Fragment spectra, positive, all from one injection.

MsmsSpectrum(title="F1", selectedIonMz=575.5014, precursorCharge="1+", MZ=[575.5034, 95.0853, 109.1010, 123.1167, 263.2369, 239.2369, 137.1324, 121.1011, 97.1009, 135.1169, 245.2263, 149.1325, 161.1325, 93.0696, 107.0854, 133.1012, 175.1480, 163.1482, 147.1167, 151.1481, 119.0854, 111.1167], i=[1000, 397, 276, 195, 190, 115, 104, 94, 84, 78, 63, 61, 58, 57, 55, 54, 54, 52, 44, 44, 36, 33], assignment=["C37H67O4+ precursor", "C7H11+", "C8H13+", "C9H15+", "C18H31O+", "C16H31O+", "C10H17+", "C9H13+", "C7H13+", "C10H15+", "C18H29+", "C11H17+", "C12H17+", "C7H9+", "C8H11+", "C10H13+", "C13H19+", "C12H19+", "C11H15+", "C11H19+", "C9H11+", "C8H15+"])
Interpretation: Ion formula C37H67O4+; adduct and structure open. (p = 0.99). RT 27.2 min.

MsmsSpectrum(title="F2", selectedIonMz=846.7518, precursorCharge="1+", MZ=[549.4871, 547.4717, 601.5190, 575.5032, 573.4874, 95.0852, 109.1009, 263.2370, 135.1168, 123.1167, 237.2212, 121.1010, 265.2524, 97.1008, 137.1322, 211.2055, 149.1324, 163.1481, 111.1167, 93.0695, 245.2264], i=[1000, 501, 474, 448, 440, 211, 141, 129, 110, 104, 97, 95, 83, 70, 68, 61, 58, 54, 44, 42, 40], assignment=["C35H65O4+", "C35H63O4+", "C39H69O4+", "C37H67O4+", "C37H65O4+", "C7H11+", "C8H13+", "C18H31O+", "C10H15+", "C9H15+", "C16H29O+", "C9H13+", "C18H33O+", "C7H13+", "C10H17+", "C14H27O+", "C11H17+", "C12H19+", "C8H15+", "C7H9+", "C18H29+"])
Interpretation: Level 3: TG 50:3 | C53H96O6 | [M+NH4]+. RT 27.1 min.

MsmsSpectrum(title="F3", selectedIonMz=924.7949, precursorCharge="1+", MZ=[627.5342, 601.5192, 625.5186, 95.0853, 121.1011, 109.1010, 599.5031, 135.1168, 263.2369, 93.0695, 163.1480, 265.2525, 107.0854, 123.1167, 289.2525, 133.1012, 149.1324, 97.1010, 175.1480, 161.1324, 578.5221, 579.5258], i=[1000, 773, 679, 382, 252, 240, 225, 203, 188, 161, 157, 154, 150, 149, 145, 112, 111, 97, 93, 93, 92, 92], assignment=["C41H71O4+", "C39H69O4+", "C41H69O4+", "C7H11+", "C9H13+", "C8H13+", "C39H67O4+", "C10H15+", "C18H31O+", "C7H9+", "C12H19+", "C18H33O+", "C8H11+", "C9H15+", "C20H33O+", "C10H13+", "C11H17+", "C7H13+", "C13H19+", "C12H17+", "", ""])
Interpretation: Level 3: TG 56:6 | C59H102O6 | [M+NH4]+. RT 27.3 min.

MsmsSpectrum(title="F4", selectedIonMz=924.7985, precursorCharge="1+", MZ=[651.5342, 625.5186, 577.5187, 575.5035, 627.5342, 95.0852, 109.1010, 121.1011, 601.5192, 135.1169, 339.2894, 131.0854, 91.0539, 119.0855, 133.1011, 603.5344, 265.2526, 93.0695, 105.0697, 123.1167, 145.1013, 107.0854], i=[1000, 830, 791, 620, 553, 530, 363, 346, 298, 292, 289, 284, 273, 257, 256, 244, 230, 226, 224, 203, 199, 196], assignment=["C43H71O4+", "C41H69O4+", "C37H69O4+", "C37H67O4+", "C41H71O4+", "C7H11+", "C8H13+", "C9H13+", "C39H69O4+", "C10H15+", "C21H39O3+", "C10H11+", "C7H7+", "C9H11+", "C10H13+", "C39H71O4+", "C18H33O+", "C7H9+", "C8H9+", "C9H15+", "C11H13+", "C8H11+"])
Interpretation: triacylglycerol; TG 56:6; C59H102O6; [M+NH4]+. RT 27.4 min.

MsmsSpectrum(title="F5", selectedIonMz=369.3505, precursorCharge="1+", MZ=[369.3515, 147.1168, 161.1324, 135.1168, 109.1010, 243.2105, 175.1480, 95.0852, 149.1324, 215.1794, 259.2419, 287.2732, 189.1638, 203.1794, 257.2264, 123.1167, 233.2263, 273.2575, 121.1011, 133.1012, 163.1481, 229.1952], i=[1000, 215, 195, 153, 105, 84, 84, 78, 76, 75, 74, 63, 61, 54, 52, 50, 49, 45, 43, 43, 41, 41], assignment=["C27H45+ precursor", "C11H15+", "C12H17+", "C10H15+", "C8H13+", "C18H27+", "C13H19+", "C7H11+", "C11H17+", "C16H23+", "C19H31+", "C21H35+ loss of C6H10", "C14H21+", "C15H23+", "C19H29+", "C9H15+", "C17H29+", "C20H33+ loss of C7H12", "C9H13+", "C10H13+", "C12H19+", "C17H25+"])
Interpretation: Ion formula C27H45+; adduct and structure open. Likely class: Steroids and steroid derivatives. (p = 1.00). RT 27.5 min.

MsmsSpectrum(title="F6", selectedIonMz=860.7689, precursorCharge="1+", MZ=[563.5037, 561.4884, 601.5195, 575.5040, 587.5034, 95.0853, 109.1010, 263.2370, 265.2526, 123.1168, 135.1169, 121.1012, 225.2214, 97.1010, 589.5203, 149.1324, 137.1326, 251.2370, 93.0696, 111.1167, 245.2263], i=[1000, 720, 701, 276, 269, 224, 167, 143, 125, 106, 103, 99, 73, 66, 61, 60, 58, 48, 43, 41, 41], assignment=["C36H67O4+", "C36H65O4+", "C39H69O4+", "C37H67O4+", "C38H67O4+", "C7H11+", "C8H13+", "C18H31O+", "C18H33O+", "C9H15+", "C10H15+", "C9H13+", "C15H29O+", "C7H13+", "C38H69O4+", "C11H17+", "C10H17+", "C17H31O+", "C7H9+", "C8H15+", "C18H29+"])
Interpretation: Lipid: TG 51:3 (C54H98O6, [M+NH4]+). RT 27.3 min.

MsmsSpectrum(title="F7", selectedIonMz=834.7531, precursorCharge="1+", MZ=[537.4872, 575.5033, 561.4877, 95.0853, 109.1010, 123.1167, 263.2369, 225.2211, 535.4711, 239.2367, 563.5028, 137.1323, 97.1009, 589.5183, 299.2572, 121.1012, 549.4892, 313.2739], i=[1000, 817, 793, 201, 141, 122, 111, 106, 105, 87, 78, 65, 60, 50, 45, 43, 42, 41], assignment=["C34H65O4+", "C37H67O4+", "C36H65O4+", "C7H11+", "C8H13+", "C9H15+", "C18H31O+", "C15H29O+", "C34H63O4+", "C16H31O+", "C36H67O4+", "C10H17+", "C7H13+", "C38H69O4+", "C18H35O3+", "C9H13+", "C35H65O4+", "C19H37O3+"])
Interpretation: Level 3: TG 49:2 | C52H96O6 | [M+NH4]+. Only the total of carbons and double bonds is known. RT 27.4 min.

MsmsSpectrum(title="F8", selectedIonMz=858.7529, precursorCharge="1+", MZ=[561.4880, 599.5034, 563.5037, 601.5191, 95.0853, 559.4722, 109.1010, 263.2370, 121.1011, 585.4871, 123.1168, 339.2893, 135.1169, 337.2735, 107.0853, 93.0696, 163.1482, 137.1327, 573.4876, 225.2210, 265.2529, 97.1010], i=[1000, 543, 343, 270, 252, 234, 187, 155, 148, 132, 129, 127, 125, 105, 92, 88, 83, 75, 73, 72, 69, 66], assignment=["C36H65O4+", "C39H67O4+", "C36H67O4+", "C39H69O4+", "C7H11+", "C36H63O4+", "C8H13+", "C18H31O+", "C9H13+", "C38H65O4+", "C9H15+", "C21H39O3+", "C10H15+", "C21H37O3+", "C8H11+", "C7H9+", "C12H19+", "C10H17+", "C37H65O4+", "C15H29O+", "C18H33O+", "C7H13+"])
Interpretation: Level 3: TG 51:4 | C54H96O6 | [M+NH4]+. Only the total of carbons and double bonds is known. RT 27.1 min.

MsmsSpectrum(title="F9", selectedIonMz=846.7527, precursorCharge="1+", MZ=[573.4877, 551.5034, 313.2735, 95.0853, 549.4874, 239.2368, 575.5032, 109.1010, 547.4716, 121.1011, 123.1168, 163.1481, 261.2213, 243.2107, 93.0696, 577.5186, 135.1169, 107.0854, 601.5206, 97.1010, 137.1324, 149.1325], i=[1000, 843, 307, 213, 208, 170, 156, 148, 115, 110, 108, 107, 97, 95, 86, 78, 67, 66, 63, 62, 54, 53], assignment=["C37H65O4+", "C35H67O4+", "C19H37O3+", "C7H11+", "C35H65O4+", "C16H31O+", "C37H67O4+", "C8H13+", "C35H63O4+", "C9H13+", "C9H15+", "C12H19+", "C18H29O+", "C18H27+", "C7H9+", "C37H69O4+", "C10H15+", "C8H11+", "C39H69O4+", "C7H13+", "C10H17+", "C11H17+"])
Interpretation: Level 3: TG 50:3 | C53H96O6 | [M+NH4]+. RT 27.4 min.

MsmsSpectrum(title="F10", selectedIonMz=886.7847, precursorCharge="1+", MZ=[589.5188, 599.5027, 95.0852, 263.2367, 587.5036, 109.1010, 601.5188, 123.1166, 121.1011, 135.1167, 591.5342, 97.1009, 93.0695, 137.1324, 245.2264, 149.1325, 253.2522, 163.1481, 107.0853, 161.1326, 175.1481, 337.2733], i=[1000, 441, 228, 172, 168, 152, 143, 101, 99, 87, 71, 64, 60, 60, 55, 51, 49, 49, 43, 43, 42, 42], assignment=["C38H69O4+", "C39H67O4+", "C7H11+", "C18H31O+", "C38H67O4+", "C8H13+", "C39H69O4+", "C9H15+", "C9H13+", "C10H15+", "C38H71O4+", "C7H13+", "C7H9+", "C10H17+", "C18H29+", "C11H17+", "C17H33O+", "C12H19+", "C8H11+", "C12H17+", "C13H19+", "C21H37O3+"])
Interpretation: Lipid: TG 53:4 (C56H100O6, [M+NH4]+). Sum composition; the individual chains are not resolved. RT 27.5 min.

MsmsSpectrum(title="F11", selectedIonMz=846.7515, precursorCharge="1+", MZ=[573.4952, 549.4853, 829.6971, 575.4907, 601.5167, 547.4922, 551.4790, 811.7247, 577.5070], i=[1000, 821, 668, 525, 379, 316, 316, 177, 134], assignment=["", "C35H65O4+", "", "C36H65NO4+•", "C39H69O4+", "C32H67O6+", "", "", "C36H67NO4+•"])
Interpretation: Ion formula C53H100NO6+; adduct and structure open. Likely class: Glycerolipids. (p = 0.97). RT 27.3 min.

MsmsSpectrum(title="F12", selectedIonMz=898.7820, precursorCharge="1+", MZ=[601.5190, 599.5031, 263.2368, 95.0853, 109.1010, 265.2524, 123.1168, 121.1011, 135.1168, 149.1324, 245.2262, 93.0695, 163.1481, 337.2740, 97.1010], i=[1000, 506, 151, 144, 106, 85, 74, 72, 70, 57, 53, 49, 43, 43, 42], assignment=["C39H69O4+", "C39H67O4+", "C18H31O+", "C7H11+", "C8H13+", "C18H33O+", "C9H15+", "C9H13+", "C10H15+", "C11H17+", "C18H29+", "C7H9+", "C12H19+", "C21H37O3+", "C7H13+"])
Interpretation: [M+NH4]+ of TG 54:5, C57H100O6 (rule-based lipid annotation). RT 27.2 min.

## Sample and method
Organism: Homo sapiens
Instrument: LTQ Velos ETD
Method: LC-MS/MS lipidomics positive mode
Material: blood plasma
Clinical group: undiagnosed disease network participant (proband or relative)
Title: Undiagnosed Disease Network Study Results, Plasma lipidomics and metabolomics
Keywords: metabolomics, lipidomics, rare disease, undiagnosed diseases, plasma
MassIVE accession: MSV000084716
